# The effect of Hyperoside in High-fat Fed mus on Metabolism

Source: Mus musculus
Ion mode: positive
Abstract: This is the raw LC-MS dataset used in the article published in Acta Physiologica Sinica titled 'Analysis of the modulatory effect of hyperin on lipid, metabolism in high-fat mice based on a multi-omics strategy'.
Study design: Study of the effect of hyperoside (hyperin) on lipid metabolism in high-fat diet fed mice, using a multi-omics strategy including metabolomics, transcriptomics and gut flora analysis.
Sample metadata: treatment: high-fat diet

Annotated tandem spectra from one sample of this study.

{"id": "F1", "z": "1+", "parent_mz": 174.1122, "rt_seconds": 161, "mz": [84.045, 96.045, 114.055, 115.039, 116.071, 128.071, 128.107, 150.969, 156.065, 174.112], "intensity": [200, 154, 372, 139, 177, 190, 776, 167, 257, 1000], "ion": ["C4H6NO+ loss of C4H10O2", "C5H6NO+ loss of C3H10O2", "C5H8NO2+ loss of C3H8O", "C5H7O3+ loss of C3H9N", "C5H10NO2+ loss of C3H6O", "C6H10NO2+ loss of C2H6O", "C7H14NO+ loss of CH2O2", "", "", "precursor"]}
Call: Ion C8H16NO3+, likely [M+H]+ of C8H15NO3; structure open. Confidence 0.91.
Structure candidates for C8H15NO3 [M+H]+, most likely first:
0.18 4-hydroxy-1-propylpyrrolidine-2-carboxylic acid, CCCN1CC(O)CC1C(=O)O
0.09 CC(=O)CC(C)NC(C)C(=O)O
0.73 other

{"id": "F2", "z": "1+", "parent_mz": 232.1173, "rt_seconds": 164, "mz": [72.081, 126.055, 131.058, 168.102, 174.076, 186.077, 186.112, 204.122, 214.107, 232.117], "intensity": [271, 117, 172, 266, 134, 111, 1000, 173, 454, 428], "ion": ["C4H10N+ loss of C6H8O5", "C6H8NO2+ loss of C4H10O3", "", "C9H14NO2+ loss of CH2O2 + H2O", "C7H12NO4+ loss of C3H6O", "", "C9H16NO3+ loss of CH2O2", "C9H18NO4+ loss of CO", "C10H16NO4+ loss of H2O", "precursor"]}
Call: Ion formula C10H18NO5+; adduct and structure open. Likely class: Carboxylic acids and derivatives. Confidence 1.00.
Structure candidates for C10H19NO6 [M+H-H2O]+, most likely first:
0.17 CC(C)C(NCC(=O)C(O)C(O)CO)C(=O)O
0.03 CC(C)C(NCC1(O)OCC(O)C1O)C(=O)O (in silico)
0.80 other

{"id": "F3", "z": "1+", "parent_mz": 182.0478, "rt_seconds": 165, "mz": [57.034, 72.938, 90.948, 113.964, 123.044, 126.022, 131.974, 137.046, 141.958, 159.969], "intensity": [97, 51, 33, 188, 39, 1000, 160, 77, 56, 138], "ion": ["C3H5O+ loss of C2H7NO3S", "", "", "", "", "C2H8NO3S+ loss of C3H4O", "", "", "", ""]}
Call: Ion C5H12NO4S+, likely [M+H]+ of C5H11NO4S; structure open. Likely class: Organic sulfonic acids and derivatives. Confidence 0.96.
Structure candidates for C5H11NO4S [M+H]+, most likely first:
0.49 2-(propanoylamino)ethanesulfonic acid, CCC(=O)NCCS(=O)(=O)O
0.04 2-(3-hydroxyprop-2-enylamino)ethanesulfonic acid, O=S(=O)(O)CCNCC=CO
0.47 other

{"id": "F4", "z": "1+", "parent_mz": 100.0759, "rt_seconds": 165, "mz": [55.055, 56.050, 72.045, 82.066, 83.013, 83.050, 88.005, 97.010, 98.008, 100.076], "intensity": [108, 123, 36, 39, 46, 38, 34, 59, 43, 1000], "ion": ["C4H7+ loss of CH3NO", "C3H6N+ loss of C2H4O", "C3H6NO+ loss of C2H4", "C5H8N+ loss of H2O", "", "C5H7O+ loss of NH3", "", "", "", "precursor"]}
Call: Ion formula C5H10NO+; adduct and structure open. Confidence 1.00.

{"id": "F5", "z": "1+", "parent_mz": 254.1129, "rt_seconds": 168, "mz": [109.076, 153.066, 197.055, 208.109, 231.030, 254.113], "intensity": [295, 1000, 605, 47, 35, 97], "ion": ["C6H9N2+ loss of C5H7NO4", "C7H9N2O2+ loss of C4H7NO2", "C8H9N2O4+ loss of C3H7N", "", "", "precursor"]}
Call: Ion C11H16N3O4+, likely [M+H]+ of C11H15N3O4; structure open. Likely class: Carboxylic acids and derivatives. Confidence 0.77.
